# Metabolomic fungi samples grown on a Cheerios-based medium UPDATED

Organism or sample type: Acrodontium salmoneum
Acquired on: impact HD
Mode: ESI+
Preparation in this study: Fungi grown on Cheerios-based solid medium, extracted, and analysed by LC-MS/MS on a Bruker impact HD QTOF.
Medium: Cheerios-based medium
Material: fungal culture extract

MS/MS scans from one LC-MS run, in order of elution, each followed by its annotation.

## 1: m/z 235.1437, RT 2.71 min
strong (>30%): 91.0537 [C7H7+ loss of C6H12N2O2] 100.0751 [C5H10NO+ loss of C8H9NO] 176.1064 [C11H14NO+ loss of C2H5NO]
medium (5-30%): 92.0573 101.0781 175.1232 177.1104
weak (<5%): 117.1014 193.1354
Result: Ion C13H19N2O2+, likely [M+H]+ of C13H18N2O2; structure open. Class: Benzene and substituted derivatives.
Structure candidates for C13H18N2O2 [M+H]+, most likely first: 24% CC(=O)NCCCNC(=O)Cc1ccccc1 (in silico) | 76% none of these

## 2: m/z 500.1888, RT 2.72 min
strong (>30%): 136.0608 [C5H6N5+] 150.0906 [C9H12NO+] 192.1012 [C11H14NO2+]
medium (5-30%): 121.0641 [C8H9O+] 137.0624 151.0939 193.1042 202.0864 257.1247 261.1224 [C14H17N2O3+] 305.1120 319.1283 323.1232 347.1243 [C18H15N6O2+ loss of C4H11NO5] 365.1350 366.1350
weak (<5%): 174.0358 198.0379 216.1000 258.1284 260.0916 275.0516 277.1167 [C14H17N2O4+] 281.1025 306.0975 [C16H12N5O2+ loss of C6H14N2O5] 320.1347 348.1247
Result: Ion C22H26N7O7+, likely [M+H]+ of C22H25N7O7; structure open.
Structure candidates for C22H25N7O7 [M+H]+, most likely first: 18% COc1ccc(CC(NC(C)=O)C(=O)NC2C(C(=O)O)OC(n3cnc4c(N)ncnc43)C2O)cc1 (in silico) | 82% none of these

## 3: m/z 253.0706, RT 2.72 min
strong (>30%): 125.0221 [C6H5O3+ loss of C6H8O3] 179.0677 183.0640 [C9H11O4+ loss of C3H2O2]
medium (5-30%): 69.0323 [C4H5O+ loss of C8H8O5] 83.0130 [C4H3O2+ loss of C8H10O4] 97.0291 111.0428 [C6H7O2+ loss of C6H6O4] 123.0795 126.0259 134.0932 136.0613 137.0569 139.0377 [C7H7O3+ loss of C5H6O3] 139.0732 145.0287 145.1009 149.0596 [C9H9O2+ loss of C3H4O4] 150.0905 151.0386 [C8H7O3+ loss of C4H6O3] 152.1099 165.0524 177.0535 [C10H9O3+ loss of C2H4O3] 193.0477 [C10H9O4+ loss of C2H4O2] 195.0659 198.1117 207.0665 211.0573 235.0602
Result: Ion formula C12H13O6+; adduct and structure open.

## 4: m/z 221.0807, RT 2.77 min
strong (>30%): 133.0643 [C9H9O+ loss of C3H4O3] 175.0750 [C11H11O2+ loss of CH2O2] 178.0613 [C10H10O3+•] 203.0703
medium (5-30%): 91.0541 [C7H7+ loss of C5H6O4] 132.0560 [C9H8O+•] 147.0793 [C10H11O+ loss of C2H2O3] 160.0520 [C10H8O2+•] 161.0592 [C10H9O2+ loss of C2H4O2] 176.0793 177.0536 [C10H9O3+ loss of C2H4O] 179.0703 [C10H11O3+ loss of C2H2O] 188.0463 204.0718
weak (<5%): 103.0562 104.0614 105.0682 119.0848 129.0687 134.0685 162.0617 178.0319 206.0574
Result: Ion C12H13O4+, likely [M+H]+ of C12H12O4; structure open.

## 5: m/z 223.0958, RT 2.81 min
strong (>30%): 162.0668 [C10H10O2+•] 163.0745 [C10H11O2+ loss of C2H4O2] 177.0905 [C11H13O2+ loss of CH2O2]
medium (5-30%): 91.0532 [C7H7+ loss of C5H8O4] 121.0641 [C8H9O+ loss of C4H6O3] 131.0848 [C10H11+ loss of C2H4O4] 149.0951 [C10H13O+ loss of C2H2O3] 159.0796 [C11H11O+ loss of CH2O2 + H2O] 178.0934 187.0746 [C12H11O2+ loss of 2 H2O] 205.0856 [C12H13O3+ loss of H2O] 223.0962 [precursor]
weak (<5%): 105.0684 107.0490 [C7H7O+ loss of C5H8O3] 109.0640 [C7H9O+ loss of C5H6O3] 115.0532 116.0613 117.0680 135.0796 [C9H11O+ loss of C3H4O3] 144.0571 147.0429 150.0990 160.0854 161.0592 [C10H9O2+ loss of C2H6O2] 164.0765 176.0826 188.0788 206.0897
Result: Ion formula C12H15O4+; adduct and structure open.

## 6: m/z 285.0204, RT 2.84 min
strong (>30%): 92.0485 [C6H6N+ (piece *c1ccc(N)cc1)] 108.0434 [C6H6NO+ loss of C4H4ClN3OS] 156.0104 [C6H6NO2S+ (piece *S(=O)(=O)c1ccc(N)cc1)]
medium (5-30%): 110.0590 [C6H8NO+ loss of C4H2ClN3OS] 123.0776 130.0156 [C4H5ClN3+ (piece *Nc1ccc(Cl)nn1)] 132.0131
weak (<5%): 65.0385 [C5H5+] 80.0495 [C5H6N+] 93.0521 107.0856 109.0494 135.1164 157.0124 163.1132 179.1057 184.0766 190.0860 197.0758
Result: C10H9ClN4O2S, seen as [M+H]+. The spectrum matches Sulfachloropyridazine, Nc1ccc(S(=O)(=O)Nc2ccc(Cl)nn2)cc1 (MSI level 2). Class: Benzenoids > Benzene and substituted derivatives.

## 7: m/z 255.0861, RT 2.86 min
strong (>30%): 149.0591 [C9H9O2+ loss of C3H6O4]
medium (5-30%): 91.0539 [C7H7+ loss of C5H8O6] 97.0646 [C6H9O+ loss of C6H6O5] 109.0265 109.0657 119.0832 121.0637 [C8H9O+ loss of C4H6O5] 123.0430 123.0802 125.0603 135.0800 [C9H11O+ loss of C3H4O5] 137.0961 [C9H13O+ loss of C3H2O5] 139.0746 [C8H11O2+ loss of C4H4O4] 150.0635 151.0382 [C8H7O3+ loss of C4H8O3] 151.0751 [C9H11O2+ loss of C3H4O4] 153.0539 [C8H9O3+ loss of C4H6O3] 163.0733 165.0533 [C9H9O3+ loss of C3H6O3] 167.0693 [C9H11O3+ loss of C3H4O3] 177.0548 191.0698 [C11H11O3+ loss of CH2O2 + H2O] 195.0651 [C10H11O4+ loss of C2H4O2] 219.0647 [C12H11O4+ loss of 2 H2O] 237.0742 [C12H13O5+ loss of H2O]
weak (<5%): 109.0992 135.0444 179.0693 [C10H11O3+ loss of C2H4O3]
Result: Ion C12H15O6+, likely [M+H]+ of C12H14O6; structure open.

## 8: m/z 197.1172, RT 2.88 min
strong (>30%): 138.0671 [C8H10O2+•] 151.0743 [C9H11O2+ loss of C2H6O] 152.0807 153.0905 [C9H13O2+ loss of C2H4O]
medium (5-30%): 79.0552 83.0501 97.0647 [C6H9O+ loss of C5H8O2] 99.0444 [C5H7O2+ loss of C6H10O] 123.0808 136.0985 139.0721 149.1066 151.1250 179.1061 [C11H15O2+ loss of H2O] 197.1153 [precursor]
weak (<5%): 105.0690 [C8H9+ loss of C3H8O3] 111.0431 [C6H7O2+ loss of C5H10O] 131.0859 133.1011 135.0878 156.9598 174.9724
Result: Ion C11H17O3+, likely [M+H]+ of C11H16O3; structure open.

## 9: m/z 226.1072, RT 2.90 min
strong (>30%): 134.0957 [C9H12N+ loss of C2H4O4] 150.0903 [C9H12NO+ loss of C2H4O3]
medium (5-30%): 80.0490 [C5H6N+ loss of C6H10O4] 105.0700 [C8H9+ loss of C3H7NO4] 106.0640 [C7H8N+ loss of C4H8O4] 122.0951 [C8H12N+ loss of C3H4O4] 123.0780 132.0784 151.0946 152.1067 [C9H14NO+ loss of C2H2O3] 165.0904 [C10H13O2+ loss of CH3NO2]
weak (<5%): 68.0487 79.0542 101.0568 107.0672 108.0426 121.0646 125.0600 133.0648 135.0964 148.0738 150.0655 162.0913 163.0736 179.1046 180.0986 190.0917 208.0596
Result: Ion C11H16NO4+, likely [M+H]+ of C11H15NO4; structure open.
Structure candidates for C11H15NO4 [M+H]+, most likely first: 13% O=C(O)CCCCn1cccc1C(=O)CO (in silico) | 87% none of these

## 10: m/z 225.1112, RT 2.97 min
strong (>30%): 105.0697 [C8H9+ loss of C4H8O4] 133.1002 [C10H13+ loss of C2H4O4] 135.0800 [C9H11O+ loss of C3H6O3] 149.0595 [C9H9O2+ loss of C3H8O2] 149.0948 [C10H13O+ loss of C2H4O3] 161.0953 [C11H13O+ loss of CH2O2 + H2O] 177.0896 [C11H13O2+ loss of CH4O2] 179.1055 [C11H15O2+ loss of CH2O2] 189.0911 207.1014 [C12H15O3+ loss of H2O]
medium (5-30%): 91.0533 [C7H7+ loss of C5H10O4] 93.0689 [C7H9+ loss of C5H8O4] 109.0643 [C7H9O+ loss of C5H8O3] 119.0846 [C9H11+ loss of C3H6O4] 121.0648 [C8H9O+ loss of C4H8O3] 121.0998 [C9H13+ loss of C3H4O4] 123.0793 128.0609 [C10H8+•] 131.0843 [C10H11+ loss of C2H6O4] 136.0870 [C9H12O+•] 137.0949 [C9H13O+ loss of C3H4O3] 143.0841 [C11H11+ loss of CH6O4] 146.0722 [C10H10O+•] 147.0789 [C10H11O+ loss of C2H6O3] 165.0913 178.1003 180.1099 225.1137
Result: Ion C12H17O4+, likely [M+H]+ of C12H16O4; structure open. Class: Azaphilones.

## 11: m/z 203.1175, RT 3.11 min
strong (>30%): 144.0800 [C10H10N+ (piece *CCc1c[nH]c2ccccc12)]
medium (5-30%): 117.0684 [C9H9+ loss of C3H6N2O] 143.0722 [C10H9N+•] 145.0831 155.0595 [C10H7N2+ loss of C2H8O]
weak (<5%): 115.0534 [C9H7+ loss of C3H8N2O]
Result: Putatively N-Acetyltryptamine (C12H14N2O, [M+H]+): CC(=O)NCCc1c[nH]c2ccccc12. Class: Indoles and derivatives.

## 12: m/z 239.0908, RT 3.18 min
strong (>30%): 99.0438 [C5H7O2+ loss of C7H8O3] 141.0543 [C7H9O3+ loss of C5H6O2] 167.0329 [C8H7O4+ loss of C4H8O]
medium (5-30%): 83.0128 [C4H3O2+ loss of C8H12O3] 95.0489 [C6H7O+ loss of C6H8O4] 105.0719 123.0436 123.0812 125.0227 [C6H5O3+ loss of C6H10O2] 133.0625 135.0805 [C9H11O+ loss of C3H4O4] 139.0378 [C7H7O3+ loss of C5H8O2] 151.0733 179.0699 [C10H11O3+ loss of C2H4O2] 191.1059 197.0786 221.0819 237.1076
weak (<5%): 109.0626 115.0551 121.0664 126.0284 137.0576 142.0559 148.1115 166.1222 168.0371 198.0859
Result: Ion C12H15O5+, likely [M+H]+ of C12H14O5; structure open. Class: Pyrans.
Structure candidates for C12H14O5 [M+H]+, most likely first: 17% CC(=O)C(C)C(=O)Cc1cc(O)c(C)c(=O)o1 (in silico) | 83% none of these

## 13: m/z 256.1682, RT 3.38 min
strong (>30%): 167.0849 [C13H11+ loss of C4H11NO]
medium (5-30%): 152.0610 [C12H8+•] 165.0692 166.0759 [C13H10+•] 168.0876
weak (<5%): 153.0650
Result: Ion formula C17H22NO+; adduct and structure open. Class: Benzene and substituted derivatives.

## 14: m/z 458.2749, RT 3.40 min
strong (>30%): 230.1382 [C11H20NO4+]
medium (5-30%): 99.0434 [C5H7O2+] 101.0218 102.0915 [C5H12NO+] 123.1166 [C9H15+] 129.0541 [C6H9O3+] 173.0798 [C8H13O4+] 231.1406 256.1539 [C13H22NO4+] 458.2723 [precursor]
weak (<5%): 81.0693 [C6H9+] 95.0839 123.0389 174.0854 179.1059 181.0809 190.1066 [C8H16NO4+] 191.0679 195.0979 219.0651 232.1499 255.1176 312.2176
Result: Ion C23H40NO8+, likely [M+H]+ of C23H39NO8; structure open. Class: Carboxylic acids and derivatives.
Structure candidates for C23H39NO8 [M+H]+, most likely first: 22% CCOC(=O)CCC(=O)OCCN1C(C)(C)CC(OC(=O)CCC(=O)OCC)CC1(C)C (in silico) | 78% none of these

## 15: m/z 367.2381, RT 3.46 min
strong (>30%): 367.2382 [precursor]
medium (5-30%): 207.1034 [C15H13N+•] 236.1427 [C17H18N+ loss of C6H13NO2] 238.1457 [C16H18N2+•] 261.1516 264.1742 [C19H22N+ loss of C4H9NO2] 276.1742 [C20H22N+ loss of C3H9NO2] 292.1926 [C20H24N2+•] 307.2170
weak (<5%): 167.0760 168.0788 194.0965 195.1023 [C14H13N+•] 196.1087 206.0954 [C15H12N+ loss of C8H19NO2] 208.1117 [C15H14N+ loss of C8H17NO2] 221.1179 235.1388 237.1389 239.1519 246.1267 250.1576 [C18H20N+ loss of C5H11NO2] 251.1580 262.1562 265.1730 277.1764 291.1848 [C20H23N2+ loss of C3H8O2] 308.2217
Result: [M+H]+, C23H30N2O2, C=CC(C)(C)c1[nH]c2cccc3c2c1CC1C3C(OC(C)=O)C(C)CN1C, Fumigaclavine C [level 2]. Class: Alkaloids and derivatives / Ergoline and derivatives.

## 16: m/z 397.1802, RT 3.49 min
strong (>30%): 91.0540 [C7H7+] 149.0734 [C5H13N2OS+] 190.0858 [C11H12NO2+] 267.1170 379.1677 [C19H27N2O4S+ loss of H2O]
medium (5-30%): 102.0361 [C4H8NS+] 120.0468 [C4H10NOS+] 120.0808 [C8H10N+] 123.0390 123.0810 131.0616 132.0466 [C5H10NOS+] 136.0755 [C8H10NO+] 142.0870 148.0749 [C9H10NO+] 150.0767 159.0576 [C6H11N2OS+] 175.0530 184.0963 [C9H14NO3+] 191.0865 196.0784 [C10H14NOS+] 209.0790 [C11H13O4+ loss of C8H16N2OS] 223.0897 [C11H15N2OS+ loss of C8H14O4] 237.1106 [C13H17O4+ loss of C6H12N2OS] 268.1149 [C17H18NS+ loss of C2H11NO5] 380.1737
weak (<5%): 114.0381 179.0534
Result: Ion C19H29N2O5S+, likely [M+H]+ of C19H28N2O5S; structure open.
Structure candidates for C19H28N2O5S [M+H]+, most likely first: 21% CC(C)(CO)C(O)C(=O)NCCC(=O)NCCSC(=O)Cc1ccccc1 (in silico) | 79% none of these

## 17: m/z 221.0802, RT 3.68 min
strong (>30%): 129.0687 [C10H9+ loss of C2H4O4] 157.0643 [C11H9O+ loss of CH2O2 + H2O] 160.0515 [C10H8O2+•] 175.0743 [C11H11O2+ loss of CH2O2] 178.0623 [C10H10O3+•] 193.0853 [C11H13O3+ loss of CO] 221.0800 [precursor]
medium (5-30%): 91.0546 [C7H7+ loss of C5H6O4] 103.0538 [C8H7+ loss of C4H6O4] 119.0842 [C9H11+ loss of C3H2O4] 123.0444 123.0803 128.0621 [C10H8+•] 131.0486 [C9H7O+ loss of C3H6O3] 132.0573 133.0644 [C9H9O+ loss of C3H4O3] 135.0435 [C8H7O2+ loss of C4H6O2] 147.0795 [C10H11O+ loss of C2H2O3] 151.0751 [C9H11O2+ loss of C3H2O2] 155.0609 161.0586 [C10H9O2+ loss of C2H4O2] 163.0405 165.0547 [C9H9O3+ loss of C3H4O] 176.0782 177.0520 191.0705 205.0496 206.0568 [C11H10O4+•]
Result: Ion formula C12H13O4+; adduct and structure open.

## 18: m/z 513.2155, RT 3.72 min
strong (>30%): 275.1179
medium (5-30%): 120.0795 [C8H10N+] 131.0486 145.0752 [C9H9N2+] 193.1186 [C8H13N6+] 209.0776 233.1093 261.1028 262.1082 267.1232 276.1219 330.1208 477.1949 [C24H23F2N8O+ loss of 2 H2O] 495.2035 [C24H25F2N8O2+ loss of H2O] 496.2008
weak (<5%): 123.0424 123.0808 132.0524 137.0566 157.0762 181.0807 [C11H11F2+] 223.0887 255.1205 263.1178 277.1232 302.1273 311.1476 511.2419
Result: Formula C24H26F2N8O3 ([M+H]+), rings plus double bonds: 15. No structure assigned.

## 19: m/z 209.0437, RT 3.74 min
strong (>30%): 136.0148 [C7H4O3+•] 138.0299 [C7H6O3+•] 166.0251 [C8H6O4+•] 181.0488 [C9H9O4+ loss of CO] 209.0436 [precursor]
medium (5-30%): 95.0125 [C5H3O2+ loss of C5H6O3] 108.0198 [C6H4O2+•] 121.0268 [C7H5O2+ loss of C3H4O3] 123.0074 125.0589 [C7H9O2+ loss of C3O3] 135.0057 149.0231 [C8H5O3+ loss of C2H4O2] 150.0297 [C8H6O3+•] 151.0392 179.0340
weak (<5%): 92.0241 110.0355 120.0201 123.0424 137.0211 139.0327 141.0190 152.0095 154.0264 164.0121 165.0533 [C9H9O3+ loss of CO2] 167.0318 184.0354
Result: Ion formula C10H9O5+; adduct and structure open.
Structure candidates, most likely first: 10% 5,6-dimethoxy-1-benzofuran-4,7-dione, COC1=C(OC)C(=O)c2occc2C1=O as [M+H]+ | 9% COC(=O)c1cc(O)cc(OC)c1C(=O)O as [M+H-H2O]+ (in silico) | 6% 4,6-dimethoxy-1-benzofuran-2,3-dione, COc1cc(OC)c2c(c1)OC(=O)C2=O as [M+H]+ | 75% none of these

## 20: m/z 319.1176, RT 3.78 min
strong (>30%): 165.0535 [C9H9O3+ loss of C8H10O3] 181.0491 [C9H9O4+ loss of C8H10O2] 251.0911 [C13H15O5+ loss of C4H4O]
medium (5-30%): 163.0737 [C10H11O2+ loss of C7H8O4] 182.0538 219.0632 [C12H11O4+ loss of C5H8O2] 223.0981 236.0666 252.0952 287.0937
weak (<5%): 69.0332 122.0367 123.0827 138.0307 150.0313 166.0247 166.0576 184.0356 190.0622 191.0686 [C11H11O3+ loss of C6H8O3] 218.0559 243.0649 [C14H11O4+ loss of C3H8O2] 244.0692 245.0806 [C14H13O4+ loss of C3H6O2] 259.0988 272.0642 277.1071 319.1197 [precursor]
Result: Putatively Dechlorogriseofulvin (C17H18O6, [M+H]+): COC1=CC(=O)CC(C)C12Oc1cc(OC)cc(OC)c1C2=O. Belongs to Benzofurans.
